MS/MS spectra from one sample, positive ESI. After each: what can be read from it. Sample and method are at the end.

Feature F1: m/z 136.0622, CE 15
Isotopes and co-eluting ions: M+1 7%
119.035   93 (C5H3N4+ loss of NH3)
120.039   7
122.025   10
136.062   100 (C5H6N5+ precursor)
Interpretation: The ion is C5H6N5+. RT 10.3 min.

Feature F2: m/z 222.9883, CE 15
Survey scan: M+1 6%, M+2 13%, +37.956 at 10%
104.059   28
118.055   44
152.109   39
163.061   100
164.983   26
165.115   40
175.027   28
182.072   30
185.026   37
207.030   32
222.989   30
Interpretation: Unassigned. RT 10.2 min.

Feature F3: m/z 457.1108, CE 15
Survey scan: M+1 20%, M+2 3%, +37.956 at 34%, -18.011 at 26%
110.072   4
145.075   4
172.084   20
172.090   15
173.071   4
184.087   4 (C11H10N3+)
197.096   11
198.066   55
198.100   4
207.088   5 (C9H11N4O2+)
212.237   11
216.074   4
226.059   4
243.088   100
247.909   8
286.693   6
297.098   5
316.126   6
323.109   4
334.137   6
341.119   13
359.133   61
360.062   5
360.136   16
367.415   8
377.144   8
378.091   5
396.089   22
396.103   5
414.108   16 (C16H21N3O8P+ loss of HNCO)
421.090   24 (C17H18N4O7P+ loss of 2 H2O)
439.100   67
440.094   5
440.106   5
441.146   5
457.110   7 (C17H22N4O9P+ precursor)
Interpretation: C17H22N4O9P+; most likely C17H21N4O9P as [M+H]+. No structure assigned. Class: Pteridines and derivatives. RT 10.7 min.
Candidates for C17H21N4O9P [M+H]+, with the chance of each: flavin mononucleotide, Cc1cc2nc3c(O)nc(=O)nc-3n(CC(O)C(O)C(O)COP(=O)(O)O)c2cc1C: 0.29; Cc1cc2nc3c(=O)[nH]c(=O)nc-3n(CC(O)C(O)C(CO)OP(=O)(O)O)c2cc1C: 0.06; Cc1ccc2c(nc3c(=O)[nH]c(=O)nc-3n2CC(O)C(O)C(O)COP(=O)(O)O)c1C: 0.06; Cc1cc2nc3c(=O)[nH]c(=O)nc-3n(CC(O)C(OP(=O)(O)O)C(O)CO)c2cc1C: 0.06; Cc1cc2nc3c(=O)n(P(=O)(O)O)c(=O)nc-3n(CC(O)C(O)C(O)CO)c2cc1C: 0.05; not listed: 0.48

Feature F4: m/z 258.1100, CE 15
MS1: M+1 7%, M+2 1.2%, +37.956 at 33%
104.108   76 (C5H14NO+)
105.111   4
125.000   100 (C2H6O4P+)
126.004   2
166.063   22 (C5H13NO3P+ loss of C3H8O3)
184.074   31 (C5H15NO4P+ loss of C3H6O2)
Interpretation: The ion is C8H21NO6P+. Class: Glycerophospholipids. RT 10.8 min.

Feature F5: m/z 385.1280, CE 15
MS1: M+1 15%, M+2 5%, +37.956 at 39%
119.036   7 (C5H3N4+)
134.027   21 (C4H8NO2S+)
136.062   100 (C5H6N5+)
137.065   5
Interpretation: [M+H]+ of C14H20N6O5S: S-adenosylhomocysteine, Nc1ncnc2c1ncn2C1OC(CSCCC(N)C(=O)O)C(O)C1O, or an isomer much like it. Class: 5'-deoxyribonucleosides. RT 10.2 min.
Candidates for C14H20N6O5S [M+H]+, with the chance of each: S-adenosylhomocysteine, Nc1ncnc2c1ncn2C1OC(CSCCC(N)C(=O)O)C(O)C1O: 0.40; not listed: 0.60

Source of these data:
Mass spectrometer: Waters SYNAPT G2-S
